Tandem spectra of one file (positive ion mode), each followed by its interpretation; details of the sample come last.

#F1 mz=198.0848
95.0608/29
138.0524/307 C5H9NNaO2+ (loss of CH4N2O)
153.0633/447 C5H10N2NaO2+ (loss of CH3NO)
154.1335/24
155.0789/130 C5H12N2NaO2+ (loss of HNCO)
181.0581/253 C6H10N2NaO3+ (loss of NH3)
198.0847/999 C6H13N3NaO3+ precursor
Neutral formula C6H13N3O3 ([M+Na]+); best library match Citrulline, SMILES N=C(O)NCCCC(N)C(=O)O. Eluted at 1.7 min.

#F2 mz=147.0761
84.0450/999 C4H6NO+ (loss of CH5NO2)
84.0814/310
87.0447/45
88.0480/42
90.0555/267
101.0714/107 C4H9N2O+ (loss of CH2O2)
102.0554/47 C4H8NO2+ (loss of CH3NO)
130.0499/924 C5H8NO3+ (loss of NH3)
130.0862/143
147.0761/97 C5H11N2O3+ precursor
Glutamine, C5H10N2O3, [M+H]+, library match (level 2). SMILES N=C(O)CCC(N)C(=O)O. Eluted at 1.8 min.

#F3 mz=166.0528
56.0504/272 C3H6N+ (loss of C2H6O3S)
74.0244/999 C2H4NO2+ (loss of C3H8OS)
75.0270/212
102.0553/226 C4H8NO2+ from *CCC(N)C(=O)O
149.0266/190 C5H9O3S+ (loss of NH3)
166.0530/185 C5H12NO3S+ precursor
Neutral formula C5H11NO3S ([M+H]+); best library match Methionine sulfoxide, SMILES CS(=O)CCC(N)C(=O)O. Eluted at 1.8 min.

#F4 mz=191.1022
56.0504/102 C3H6N+ (loss of C4H9NO4)
62.0609/219 C2H8NO+ (loss of C5H7NO3)
74.0608/999 C3H8NO+ (loss of C4H7NO3)
84.0450/204 C4H6NO+ (loss of C3H9NO3)
88.0398/66 C3H6NO2+ (loss of C4H9NO2)
90.0555/51 C3H8NO2+ (loss of C4H7NO2)
102.0551/47 C4H8NO2+ (loss of C3H7NO2)
120.0656/263 C4H10NO3+ (loss of C3H5NO)
128.0705/237 C6H10NO2+ (loss of CH5NO2)
130.0498/92 C5H8NO3+ (loss of C2H7NO)
134.0445/128 C4H8NO4+ (loss of C3H7N)
173.0917/125 C7H13N2O3+ (loss of H2O)
174.0760/128 C7H12NO4+ (loss of NH3)
191.1024/160 C7H15N2O4+ precursor
C7H15N2O4+; most likely C7H14N2O4 as [M+H]+. No structure assigned. Estimated probability 0.94. Eluted at 1.8 min.

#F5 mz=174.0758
60.0452/156 C2H6NO+ (loss of C5H6O3)
60.0565/140
70.0659/999 C4H8N+ (loss of C3H4O4)
71.0499/229 C4H7O+ (loss of C3H5NO3)
71.0690/50
72.0815/79 C4H10N+ (loss of C3H2O4)
84.0450/65 C4H6NO+ (loss of C3H6O3)
84.0814/145 C5H10N+ (loss of C2H2O4)
85.0290/205 C4H5O2+ (loss of C3H7NO2)
85.0652/50 C5H9O+ (loss of C2H3NO3)
86.0971/61 C5H12N+ (loss of C2O4)
88.0760/50 C4H10NO+ (loss of C3H2O3)
96.0450/64 C5H6NO+ (loss of C2H6O3)
97.0288/172 C5H5O2+ (loss of C2H7NO2)
112.0873/56
114.0551/367 C5H8NO2+ (loss of C2H4O2)
115.0392/369 C5H7O3+ (loss of C2H5NO)
126.0549/63 C6H8NO2+ (loss of CH4O2)
128.0708/54 C6H10NO2+ (loss of CH2O2)
129.1024/51
130.0975/54
174.0757/589 C7H12NO4+ precursor
Ion formula C7H12NO4+; adduct and structure open. Estimated probability 0.98. Eluted at 1.9 min.

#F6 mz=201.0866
60.0453/301 C2H6NO+ (loss of C6H7NO3)
70.0659/180 C4H8N+ (loss of C4H5NO4)
100.0761/57 C5H10NO+ (loss of C3H3NO3)
116.0707/999 C5H10NO2+ (loss of C3H3NO2)
185.0918/64
Ion formula C8H13N2O4+; adduct and structure open. Estimated probability 0.98. Eluted at 2.0 min.
Structure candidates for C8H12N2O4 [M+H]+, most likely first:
  1-(acetylcarbamoyl)pyrrolidine-2-carboxylic acid, CC(=O)NC(=O)N1CCCC1C(=O)O: 0.17
  not listed: 0.83

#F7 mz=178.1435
55.0550/6 C4H7+ (loss of C4H13NO3)
58.0660/30 C3H8N+ (loss of C5H12O3)
59.0500/108 C3H7O+ (loss of C5H13NO2)
70.0660/6 C4H8N+ (loss of C4H12O3)
72.0816/47 C4H10N+ (loss of C4H10O3)
88.0219/17
88.0764/10 C4H10NO+ (loss of C4H10O2)
102.0917/130 C5H12NO+ (loss of C3H8O2)
110.0714/36
120.1020/60 C5H14NO2+ (loss of C3H6O)
134.1174/46 C6H16NO2+ (loss of C2H4O)
156.0767/21
161.0793/7
172.9525/42
178.1435/999 C8H20NO3+ precursor
Ion formula C8H20NO3+; adduct and structure open. Estimated probability 1.00. Eluted at 2.0 min.
Structure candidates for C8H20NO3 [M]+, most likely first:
  bis(2-hydroxyethyl)-(3-hydroxypropyl)-methylazanium, C[N+](CCO)(CCO)CCCO: 0.46
  bis(2-hydroxyethyl)-(2-methoxyethyl)-methylazanium, COCC[N+](C)(CCO)CCO: 0.19
  not listed: 0.35

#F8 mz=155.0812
95.0608/442 C5H7N2+ (loss of C2H4O2)
109.0764/53 C6H9N2+ (loss of CH2O2)
137.0708/999 C7H9N2O+ (loss of H2O)
155.0812/405 C7H11N2O2+ precursor
C7H11N2O2+; most likely C7H10N2O2 as [M+H]+. No structure assigned. Estimated probability 0.98. Eluted at 2.1 min.

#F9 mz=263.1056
56.0505/224 C3H6N+
70.0660/160 C4H8N+ (loss of C6H11NO4S)
116.0711/99 C5H10NO2+ (loss of C5H9NO2S)
125.0711/342 C6H9N2O+ (loss of C4H10O3S)
134.0442/41 C4H8NO4+ (loss of C6H11NS)
155.1180/49 C8H15N2O+ (loss of C2H4O3S)
171.0628/51
171.0764/404 C7H11N2O3+ (loss of C3H8OS)
181.0968/514 C9H13N2O2+ (loss of CH6O2S)
182.0805/52
199.1075/999 C9H15N2O3+ (loss of CH4OS)
205.0122/41
228.0692/48 C10H14NO3S+ (loss of H2O + NH3)
245.0947/150
263.1058/264 C10H19N2O4S+ precursor
C10H19N2O4S+; most likely C10H18N2O4S as [M+H]+. No structure assigned. Estimated probability 0.97. Eluted at 2.2 min.
Structure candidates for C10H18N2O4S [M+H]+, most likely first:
  CS(=O)CCC(N)C(=O)N1CCCC1C(=O)O (in silico): 0.15
  not listed: 0.85

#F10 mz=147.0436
84.0814/74
91.0548/151 C7H7+ (loss of C2O2)
103.0546/73 C8H7+ (loss of CO2)
119.0493/999 C8H7O+ (loss of CO)
129.0657/45
147.0440/315 C9H7O2+ precursor
Ion formula C9H7O2+; adduct and structure open. May be an in-source fragment. Estimated probability 1.00. Eluted at 2.3 min.

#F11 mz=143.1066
53.0649/55
55.0552/696 C4H7+ (loss of C4H8O2)
55.9455/61
56.9658/205
60.9383/67
68.9553/58
69.0343/97 C4H5O+ (loss of C4H10O)
69.0707/71 C5H9+ (loss of C3H6O2)
72.0816/82
79.0548/118 C6H7+ (loss of C2H8O2)
81.0706/100 C6H9+ (loss of C2H6O2)
83.0499/117 C5H7O+ (loss of C3H8O)
83.0862/490 C6H11+ (loss of C2H4O2)
90.9484/114
97.0653/178 C6H9O+ (loss of C2H6O)
97.0845/167
97.1018/999 C7H13+ (loss of CH2O2)
98.0607/90
107.0864/109 C8H11+ (loss of 2 H2O)
114.9664/101
120.0241/122
125.0963/375 C8H13O+ (loss of H2O)
132.9771/141
143.1068/94 C8H15O2+ precursor
C8H15O2+; most likely C8H14O2 as [M+H]+. No structure assigned. Estimated probability 0.94. Eluted at 2.4 min.
Structure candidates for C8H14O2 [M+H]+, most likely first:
  CCCC1CCCC(=O)O1: 0.35
  gamma-Octanolactone, CCCCC1CCC(=O)O1: 0.16
  not listed: 0.49

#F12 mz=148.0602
84.0450/999 C4H6NO+ (loss of CH2O2 + H2O)
88.0764/70
92.0101/41
102.0553/475 C4H8NO2+ (loss of CH2O2)
130.0288/235
130.0497/295 C5H8NO3+ (loss of H2O)
148.0605/73 C5H10NO4+ precursor
Ion formula C5H10NO4+; adduct and structure open. Likely class: Carboxylic acids and derivatives. May be an in-source fragment. Estimated probability 1.00. Eluted at 3.1 min.

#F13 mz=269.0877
54.0224/55
73.0294/81 C3H5O2+ (loss of C7H8N4O3)
81.0341/107 C5H5O+ (loss of C5H8N4O4)
86.0967/60
89.0527/65
99.0445/190 C5H7O2+ (loss of C5H6N4O3)
110.0716/165 C5H8N3+ (loss of C5H5NO5)
117.0550/296 C5H9O3+ (loss of C5H4N4O2)
136.0763/72 C8H10NO+ (loss of C2H3N3O4)
153.0406/999 C5H5N4O2+ (loss of C5H8O3)
198.8369/76
C10H13N4O5+; most likely C10H12N4O5 as [M+H]+. No structure assigned. Estimated probability 0.96. Eluted at 3.5 min.
Structure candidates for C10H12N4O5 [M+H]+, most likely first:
  O=c1[nH]c(=O)c2ncn(C3CC(O)C(CO)O3)c2[nH]1: 0.06
  xanthosine, O=c1nc(O)c2c(ncn2C2CC(O)C(CO)O2)[nH]1: 0.04
  not listed: 0.90

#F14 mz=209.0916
74.0244/177 C2H4NO2+ (loss of C8H9NO)
92.0097/66
94.0656/999 C6H8N+ from *c1ccccc1N
118.0653/181 C8H8N+ (loss of C2H5NO3)
120.0449/249 C7H6NO+ from *C(=O)c1ccccc1N
135.9690/66
136.0756/384 C8H10NO+ from *CC(=O)c1ccccc1N
138.9633/67
146.0597/682 C9H8NO+ (loss of CH5NO2)
150.0548/193 C8H8NO2+ (loss of C2H5NO)
163.0866/109 C9H11N2O+ (loss of CH2O2)
174.0547/306 C10H8NO2+ (loss of H2O + NH3)
192.0649/527
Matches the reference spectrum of Kynurenine. Formula C10H12N2O3, ion [M+H]+, structure Nc1ccccc1C(=O)CC(N)C(=O)O. Eluted at 4.2 min.

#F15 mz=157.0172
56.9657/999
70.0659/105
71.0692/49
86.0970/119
Unassigned. Eluted at 4.8 min.

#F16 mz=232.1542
69.0706/60 C5H9+ (loss of C6H13NO4)
70.0740/44
85.0289/79 C4H5O2+ (loss of C7H17NO2)
86.0970/999 C5H12N+ (loss of C6H10O4)
87.1003/704
Ion formula C11H22NO4+; adduct and structure open. Estimated probability 1.00. Eluted at 4.9 min.

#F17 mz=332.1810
51.9006/50
72.0779/54
72.0814/290 C4H10N+
86.0970/999 C5H12N+
100.9522/50
102.0553/193 C4H8NO2+
127.0861/91 C6H11N2O+
142.0866/96 C7H12NO2+ (loss of C7H14N2O4)
155.0809/72
173.0921/200 C7H13N2O3+ (loss of C7H13NO3)
187.1078/546 C8H15N2O3+ (loss of C6H11NO3)
199.1802/149 C11H23N2O+ (loss of C3H3NO5)
201.0871/106 C8H13N2O4+ (loss of C6H13NO2)
215.1022/118
227.1755/119 C12H23N2O2+ (loss of C2H3NO4)
C14H26N3O6+; most likely C14H25N3O6 as [M+H]+. No structure assigned. Estimated probability 0.96. Eluted at 5.6 min.
Structure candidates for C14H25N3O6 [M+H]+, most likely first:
  Asp-Val-Val, CC(C)C(NC(=O)C(NC(=O)C(N)CC(=O)O)C(C)C)C(=O)O: 0.14
  not listed: 0.86

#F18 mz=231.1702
55.0550/49 C4H7+ (loss of C7H16N2O3)
72.0815/999 C4H10N+ (loss of C7H13NO3)
86.0969/117 C5H12N+ (loss of C6H11NO3)
132.1018/40 C6H14NO2+ (loss of C5H9NO)
231.1703/121 C11H23N2O3+ precursor
C11H23N2O3+; most likely C11H22N2O3 as [M+H]+. No structure assigned. Likely class: Carboxylic acids and derivatives. Estimated probability 1.00. Eluted at 6.1 min.
Structure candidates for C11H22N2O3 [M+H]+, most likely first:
  Valylleucine, CC(C)CC(NC(=O)C(N)C(C)C)C(=O)O: 0.08
  ValylIsoleucine, CCC(C)C(NC(=O)C(N)C(C)C)C(=O)O: 0.05
  not listed: 0.87

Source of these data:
Mass spectrometer: Q Exactive
Material: sewage sludge
Method: iterative inclusion list acquisition
Project: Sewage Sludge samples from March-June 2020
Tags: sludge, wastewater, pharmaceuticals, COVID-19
